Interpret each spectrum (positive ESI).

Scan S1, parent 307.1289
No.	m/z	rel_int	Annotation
1	307.130	1000	precursor
2	289.119	251	C15H17N2O4+
3	258.112	147
4	245.129	91	C14H17N2O2+
5	263.140	79	C14H19N2O3+
6	275.103	73	C14H15N2O4+
7	261.123	69
8	218.118	64	C13H16NO2+
9	275.141	56
10	289.154	54
11	85.029	53	C4H5O2+
12	278.138	52
13	290.103	51	C15H16NO5+
14	247.108	48	C13H15N2O3+
15	83.050	36	C5H7O+
16	145.102	33
17	215.107	33	C14H15O2+
18	111.044	33	C6H7O2+
Call: Composition C15H19N2O5+; not identified further. (p = 0.99). Observed at 140 s.

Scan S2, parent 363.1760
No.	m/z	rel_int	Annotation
1	195.065	1000	C10H11O4+
2	135.044	888	C8H7O2+
3	254.102	460	C12H16NO5+
4	194.081	351	C10H12NO3+
5	345.146	308
6	295.130	264	C14H19N2O5+
7	235.108	254	C12H15N2O3+
8	313.141	231	C14H21N2O6+
9	345.106	197
10	134.060	168	C8H8NO+
11	176.070	165	C10H10NO2+
12	193.098	133	C10H13N2O2+
13	236.090	126
14	110.060	123	C6H8NO+
15	167.071	112	C9H11O3+
16	319.202	106
17	105.070	100	C8H9+
18	119.086	94	C9H11+
Call: Ion C15H27N2O8+, likely [M+H]+ of C15H26N2O8; structure open. Likely class: Organooxygen compounds. (p = 0.93). Observed at 141 s.
Structure candidates for C15H26N2O8 [M+H]+, most likely first: 0.14 COC(=O)C1(OC)CC(O)C(NC(C)=O)C(C(NC(C)=O)C(C)O)O1 (in silico); 0.86 other

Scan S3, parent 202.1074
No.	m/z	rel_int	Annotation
1	83.050	1000	C5H7O+
2	128.071	843	C6H10NO2+
3	111.044	622	C6H7O2+
4	110.060	487	C6H8NO+
5	84.045	354	C4H6NO+
6	142.086	298	C7H12NO2+
7	125.060	280	C7H9O2+
8	170.081	267	C8H12NO3+
9	152.071	240	C8H10NO2+
10	202.107	217	precursor
11	86.061	192	C4H8NO+
12	126.055	166	C6H8NO2+
13	100.076	147	C5H10NO+
14	114.055	144	C5H8NO2+
15	97.065	134	C6H9O+
16	124.076	128	C7H10NO+
17	143.070	125	C7H11O3+
18	98.060	116	C5H8NO+
Call: Composition C9H16NO4+; not identified further. (p = 1.00). Observed at 141 s.

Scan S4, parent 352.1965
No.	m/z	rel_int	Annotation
1	160.097	1000	C7H14NO3+
2	320.171	349	C14H26NO7+
3	88.076	320	C4H10NO+
4	174.113	285	C8H16NO3+
5	144.102	190	C7H14NO2+
6	334.134	162
7	142.087	140	C7H12NO2+
8	335.121	136
9	85.029	135	C4H5O2+
10	98.061	126	C5H8NO+
11	118.087	121	C5H12NO2+
12	112.076	109	C6H10NO+
13	307.126	107
14	132.102	95	C6H14NO2+
15	83.050	94	C5H7O+
16	111.044	92	C6H7O2+
17	334.089	76
18	143.071	70	C7H11O3+
Call: Ion C15H30NO8+, likely [M+H]+ of C15H29NO8; structure open. Likely class: Organooxygen compounds. (p = 0.97). Observed at 142 s.

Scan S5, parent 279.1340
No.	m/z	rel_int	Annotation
1	279.135	1000	precursor
2	261.124	198	C14H17N2O3+
3	127.039	75	C6H7O3+
4	97.029	74	C5H5O2+
5	103.039	63	C4H7O3+
6	261.087	55
7	247.108	53	C13H15N2O3+
8	233.128	50	C13H17N2O2+
9	149.024	44	C8H5O3+
10	262.107	41
11	202.108	40	C9H16NO4+
12	111.044	37	C6H7O2+
13	243.114	35	C14H15N2O2+
14	124.076	31	C7H10NO+
15	234.112	30	C13H16NO3+
16	83.050	29	C5H7O+
17	85.029	29	C4H5O2+
18	235.145	27	C13H19N2O2+
Call: Tentative composition C14H19N2O4+. (p = 0.79). Observed at 142 s.

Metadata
Source given for the study: environmental samples
Mass spectrometer: Q Exactive
Preparation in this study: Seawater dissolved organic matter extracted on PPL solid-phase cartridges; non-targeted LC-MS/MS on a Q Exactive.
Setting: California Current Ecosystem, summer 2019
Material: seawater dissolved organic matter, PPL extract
Extract: PPL solid-phase extraction
Study: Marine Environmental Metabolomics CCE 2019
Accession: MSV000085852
